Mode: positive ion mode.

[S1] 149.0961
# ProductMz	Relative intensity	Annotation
65.0394	73.5	C5H5+ loss of C5H8O
79.0549	42.5	C6H7+ loss of C4H6O
91.0548	57.4	C7H7+ loss of C3H6O
93.0339	19.1	C6H5O+ loss of C4H8
93.0704	81.6	C7H9+ loss of C3H4O
95.0496	15.2	C6H7O+ loss of C4H6
103.0546	25.3	C8H7+ loss of C2H6O
105.0702	45.9	C8H9+ loss of C2H4O
107.0858	24.1	C8H11+ loss of C2H2O
121.0286	80.9
121.0396	22.3
121.0649	21.8	C8H9O+ loss of C2H4
121.1014	41.3	C9H13+ loss of CO
149.0961	100.0	precursor
Call: The ion is C10H13O+. Confidence 1.00. Energy setting: 27.5.

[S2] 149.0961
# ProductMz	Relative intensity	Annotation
65.0394	61.7	C5H5+ loss of C5H8O
79.0549	57.8	C6H7+ loss of C4H6O
89.0392	15.6	C7H5+ loss of C3H8O
91.0548	52.4	C7H7+ loss of C3H6O
93.0340	18.6	C6H5O+ loss of C4H8
93.0704	100.0	C7H9+ loss of C3H4O
95.0497	15.2	C6H7O+ loss of C4H6
105.0703	29.7	C8H9+ loss of C2H4O
107.0860	18.2	C8H11+ loss of C2H2O
121.0286	68.5
121.0397	16.8
121.0649	20.0	C8H9O+ loss of C2H4
121.1014	30.7	C9H13+ loss of CO
149.0961	33.0	precursor
Call: The ion is C10H13O+. Confidence 1.00. Energy setting: 27.5.

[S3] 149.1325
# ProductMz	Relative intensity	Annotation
65.0394	52.7	C5H5+ loss of C6H12
79.0549	25.0	C6H7+ loss of C5H10
91.0548	35.2	C7H7+ loss of C4H10
93.0339	12.0
93.0704	42.0	C7H9+ loss of C4H8
103.0547	13.3
105.0703	44.0	C8H9+ loss of C3H8
107.0859	41.1	C8H11+ loss of C3H6
119.0857	11.5	C9H11+ loss of C2H6
121.0286	59.1
121.0397	17.4
121.0649	15.2
121.1014	100.0	C9H13+ loss of C2H4
149.1327	12.4	precursor
Call: The ion is C11H17+. Confidence 1.00. Energy setting: 27.5.

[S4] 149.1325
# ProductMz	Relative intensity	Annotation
65.0394	30.8	C5H5+ loss of C6H12
79.0549	10.6	C6H7+ loss of C5H10
91.0548	10.8	C7H7+ loss of C4H10
93.0340	8.1
93.0704	18.5	C7H9+ loss of C4H8
105.0703	29.4	C8H9+ loss of C3H8
107.0859	10.2	C8H11+ loss of C3H6
111.0444	5.6
119.0858	7.6	C9H11+ loss of C2H6
121.0286	35.1
121.0396	8.2
121.1014	100.0	C9H13+ loss of C2H4
123.0804	5.9
149.1323	5.9	precursor
Call: The ion is C11H17+. Confidence 1.00. Energy setting: 27.5.

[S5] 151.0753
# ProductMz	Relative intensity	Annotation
53.0394	4.9	C4H5+ loss of C5H6O2
65.0394	12.0	C5H5+ loss of C4H6O2
67.0550	5.3	C5H7+ loss of C4H4O2
91.0548	100.0	C7H7+ loss of C2H4O2
93.0704	25.7	C7H9+ loss of C2H2O2
95.0496	12.0	C6H7O+ loss of C3H4O
103.0546	6.4	C8H7+ loss of CH4O2
109.0651	29.4	C7H9O+ loss of C2H2O
119.0606	12.8
123.0806	10.1	C8H11O+ loss of CO
139.0753	4.9
151.0753	20.3
Call: The ion is C9H11O2+. Class: Benzene and substituted derivatives. Confidence 1.00. Energy setting: 27.5.

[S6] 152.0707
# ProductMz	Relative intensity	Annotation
56.9656	13.2
79.0185	4.8	C5H3O+ loss of C3H7NO
79.0549	6.3	C6H7+ loss of C2H3NO2
97.0289	5.5	C5H5O2+ loss of C3H5N
106.0656	5.8	C7H8N+ loss of CH2O2
110.0350	6.8
110.0604	5.9	C6H8NO+ loss of C2H2O
110.9756	5.5
124.0759	8.7	C7H10NO+ loss of CO
128.9860	7.4
134.0601	100.0	C8H8NO+ loss of H2O
135.0301	9.6
146.9964	6.1
152.0706	94.7	precursor
Call: Ion C8H10NO2+, likely [M+H]+ of C8H9NO2; structure open. Confidence 0.97. Energy setting: 27.5.
Chance of each structure: pyridoxine, Cc1ncc(CO)c(CO)c1O as [M+H-H2O]+, p=10%; 2-Amino-3-methylbenzoic acid, Cc1cccc(C(=O)O)c1N as [M+H]+, p=7%; not listed, p=83%

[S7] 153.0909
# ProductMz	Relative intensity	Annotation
55.0551	27.5	C4H7+ loss of C5H6O2
67.0551	5.3	C5H7+ loss of C4H6O2
69.0342	5.2	C4H5O+ loss of C5H8O
71.0499	5.6	C4H7O+ loss of C5H6O
79.0549	14.5	C6H7+ loss of C3H6O2
81.0705	17.6	C6H9+ loss of C3H4O2
83.0498	100.0	C5H7O+ loss of C4H6O
91.0547	14.9	C7H7+ loss of C2H6O2
93.0704	25.0	C7H9+ loss of C2H4O2
105.0703	6.0	C8H9+ loss of CH4O2
107.0859	41.7	C8H11+ loss of CH2O2
109.0652	5.7	C7H9O+ loss of C2H4O
111.0807	24.9	C7H11O+ loss of C2H2O
153.0910	11.7	precursor
Call: The ion is C9H13O2+. Confidence 0.99. Energy setting: 27.5.

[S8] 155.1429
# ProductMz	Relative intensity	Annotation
57.0707	100.0	C4H9+ loss of C6H10O
67.0550	8.7	C5H7+ loss of C5H12O
70.9586	8.5
72.9379	33.5
81.0705	9.0	C6H9+ loss of C4H10O
85.0654	14.7	C5H9O+ loss of C5H10
90.9482	8.3
95.0497	13.3
109.0652	10.2
109.1015	8.9	C8H13+ loss of C2H6O
113.9639	14.5
131.9742	12.3
141.0698	9.2
150.9688	19.7
Call: Ion C10H19O+, likely [M+H]+ of C10H18O; structure open. Confidence 0.96. Energy setting: 27.5.

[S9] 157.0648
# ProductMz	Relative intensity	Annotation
74.9383	4.5
128.0622	47.8	C10H8+•
129.0700	100.0	C10H9+ loss of CO
142.0777	7.2
145.0649	5.4
155.0604	5.5
157.0648	35.4
Call: The ion is C11H9O+. Confidence 1.00. Energy setting: 27.5.
Chance of each structure for C11H8O [M+H]+: 1-Naphthaldehyde, O=Cc1cccc2ccccc12, p=24%; cyclopenta[8]annulen-3-one, O=c1ccc2ccccccc1=2, p=9%; 2-Naphthaldehyde, O=Cc1ccc2ccccc2c1, p=6%; 4,5-Benzotropone, O=c1ccc2ccccc2cc1, p=4%; not listed, p=57%

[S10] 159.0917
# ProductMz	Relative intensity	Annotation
56.0503	13.2	C3H6N+
56.9656	11.7
98.9758	22.5
115.0546	32.3	C9H7+ loss of CH4N2
116.9862	23.3
117.0578	20.6	C8H7N+•
118.9675	11.9
130.0652	25.3	C9H8N+ loss of CH3N
131.0492	15.2
132.0808	100.0	C9H10N+ loss of HCN
134.9965	28.3
141.0182	18.9
142.0651	47.1	C10H8N+ loss of NH3
159.0913	85.7	precursor
Call: The ion is C10H11N2+. Confidence 1.00. Energy setting: 27.5.

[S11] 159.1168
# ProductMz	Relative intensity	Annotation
67.0549	2.6	C5H7+ loss of C7H8
91.0547	9.8	C7H7+ loss of C5H8
105.0703	22.8	C8H9+ loss of C4H6
115.0546	3.5	C9H7+ loss of C3H8
116.0625	2.4
117.0701	28.9	C9H9+ loss of C3H6
119.0858	7.0	C9H11+ loss of C3H4
129.0701	15.3	C10H9+ loss of C2H6
130.0781	7.1	C10H10+•
131.0856	40.0	C10H11+ loss of C2H4
141.0181	2.4
144.0934	26.6	C11H12+•
157.1016	4.3
159.1169	100.0	precursor
Call: The ion is C12H15+. Confidence 1.00. Energy setting: 27.5.

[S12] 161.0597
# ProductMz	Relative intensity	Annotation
79.0549	3.7	C6H7+ loss of C4H2O2
91.0547	5.2	C7H7+ loss of C3H2O2
105.0703	35.6	C8H9+ loss of C2O2
115.0545	26.7	C9H7+ loss of CH2O2
133.0648	81.8	C9H9O+ loss of CO
161.0597	100.0	precursor
Call: The ion is C10H9O2+. Confidence 1.00. Energy setting: 27.5.

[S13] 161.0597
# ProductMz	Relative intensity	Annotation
79.0549	5.0	C6H7+ loss of C4H2O2
91.0548	5.2	C7H7+ loss of C3H2O2
105.0703	49.4	C8H9+ loss of C2O2
115.0545	42.1	C9H7+ loss of CH2O2
133.0649	93.4	C9H9O+ loss of CO
161.0597	100.0	precursor
Call: The ion is C10H9O2+. Confidence 1.00. Energy setting: 27.5.
Chance of each structure for C10H8O2 [M+H]+: Viburtinal, Cc1cocc2c(C=O)ccc1-2, p=9%; 3-methyl-1-benzofuran-7-carbaldehyde, Cc1coc2c(C=O)cccc12, p=4%; not listed, p=87%

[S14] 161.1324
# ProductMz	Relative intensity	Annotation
55.0551	5.7	C4H7+
79.0550	4.2	C6H7+ loss of C6H10
91.0548	11.0	C7H7+ loss of C5H10
105.0703	32.9	C8H9+ loss of C4H8
115.0545	4.3
117.0703	4.2	C9H9+ loss of C3H8
119.0858	100.0	C9H11+ loss of C3H6
133.0649	7.8
133.1013	22.4	C10H13+ loss of C2H4
161.1325	23.6	precursor
Call: The ion is C12H17+. Confidence 1.00. Energy setting: 27.5.

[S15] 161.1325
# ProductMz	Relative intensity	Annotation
55.0551	10.7	C4H7+
69.0707	10.7	C5H9+ loss of C7H8
79.0549	10.8	C6H7+ loss of C6H10
81.0705	14.6	C6H9+ loss of C6H8
91.0548	24.7	C7H7+ loss of C5H10
93.0704	12.3	C7H9+ loss of C5H8
105.0703	97.3	C8H9+ loss of C4H8
115.0544	7.7
117.0703	7.8	C9H9+ loss of C3H8
119.0858	100.0	C9H11+ loss of C3H6
131.0857	8.8	C10H11+ loss of C2H6
133.0650	10.9
133.1012	50.9	C10H13+ loss of C2H4
161.1325	75.3	precursor
Call: The ion is C12H17+. Confidence 0.99. Energy setting: 27.5.

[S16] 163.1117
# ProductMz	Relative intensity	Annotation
55.0551	22.8	C4H7+
69.0343	43.0	C4H5O+ loss of C7H10
79.0549	25.8	C6H7+ loss of C5H8O
89.0392	22.8	C7H5+ loss of C4H10O
91.0548	25.0	C7H7+ loss of C4H8O
93.0704	29.2	C7H9+ loss of C4H6O
103.0547	25.5	C8H7+ loss of C3H8O
105.0703	20.2	C8H9+ loss of C3H6O
107.0495	20.1	C7H7O+ loss of C4H8
107.0859	37.0	C8H11+ loss of C3H4O
121.0650	100.0	C8H9O+ loss of C3H6
131.0492	22.9
135.0442	37.8
163.1116	89.1	precursor
Call: The ion is C11H15O+. Confidence 1.00. Energy setting: 27.5.

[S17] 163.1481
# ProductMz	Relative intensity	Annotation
53.0395	11.7	C4H5+
69.0707	11.1	C5H9+ loss of C7H10
79.0549	38.4	C6H7+ loss of C6H12
81.0705	59.3	C6H9+ loss of C6H10
91.0548	12.3	C7H7+ loss of C5H12
93.0704	25.3	C7H9+ loss of C5H10
95.0497	22.1
95.0860	19.3	C7H11+ loss of C5H8
107.0859	100.0	C8H11+ loss of C4H8
121.1014	16.4	C9H13+ loss of C3H6
131.0492	12.4
133.0285	36.8
135.0441	44.2
163.1482	28.1	precursor
Call: The ion is C12H19+. Confidence 0.99. Energy setting: 27.5.

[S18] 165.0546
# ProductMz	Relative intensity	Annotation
79.0549	6.2	C6H7+ loss of C3H2O3
91.0547	4.5
95.0496	3.9	C6H7O+ loss of C3H2O2
107.0130	13.7
107.0494	3.5	C7H7O+ loss of C2H2O2
109.0651	2.8	C7H9O+ loss of C2O2
119.0858	5.0
122.0364	27.0	C7H6O2+•
135.0442	2.7	C8H7O2+ loss of CH2O
137.0596	3.1	C8H9O2+ loss of CO
137.0963	2.9
147.0438	4.5
150.0311	27.4	C8H6O3+•
165.0546	100.0	precursor
Call: Formula C9H10O4, ion [M+H-H2O]+. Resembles 2,6-Dimethoxybenzoic acid (COc1cccc(OC)c1C(=O)O) but not peak for peak; possibly an isomer. Energy setting: 27.5.

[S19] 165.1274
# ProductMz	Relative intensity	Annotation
81.0705	15.7	C6H9+ loss of C5H8O
91.0548	13.1	C7H7+ loss of C4H10O
93.0705	12.3	C7H9+ loss of C4H8O
95.0860	13.1	C7H11+ loss of C4H6O
105.0703	12.5	C8H9+ loss of C3H8O
109.0651	20.8	C7H9O+ loss of C4H8
109.1015	12.4	C8H13+ loss of C3H4O
119.0858	22.2	C9H11+ loss of C2H6O
121.1014	20.7	C9H13+ loss of C2H4O
123.0807	12.2	C8H11O+ loss of C3H6
137.0961	100.0	C9H13O+ loss of C2H4
147.0441	12.1
148.0215	22.8
165.1274	38.6	precursor
Call: The ion is C11H17O+. Confidence 1.00. Energy setting: 27.5.

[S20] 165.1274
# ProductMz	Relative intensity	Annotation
67.0550	18.3	C5H7+ loss of C6H10O
69.0343	22.4	C4H5O+ loss of C7H12
81.0342	20.7	C5H5O+ loss of C6H12
81.0705	26.7	C6H9+ loss of C5H8O
91.0548	21.2	C7H7+ loss of C4H10O
95.0496	17.3	C6H7O+ loss of C5H10
95.0860	23.4	C7H11+ loss of C4H6O
109.0651	21.5	C7H9O+ loss of C4H8
119.0858	28.2	C9H11+ loss of C2H6O
123.0806	29.7	C8H11O+ loss of C3H6
123.1170	16.6	C9H15+ loss of C2H2O
137.0961	20.2	C9H13O+ loss of C2H4
147.0441	26.5
165.1274	100.0	precursor
Call: The ion is C11H17O+. Confidence 1.00. Energy setting: 27.5.

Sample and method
Organism listed for the study: Carya illinoinensis
Instrument: Q Exactive
Project: Reference metabolome of Carya illinoinensis, several tissues, redundant spectra removed
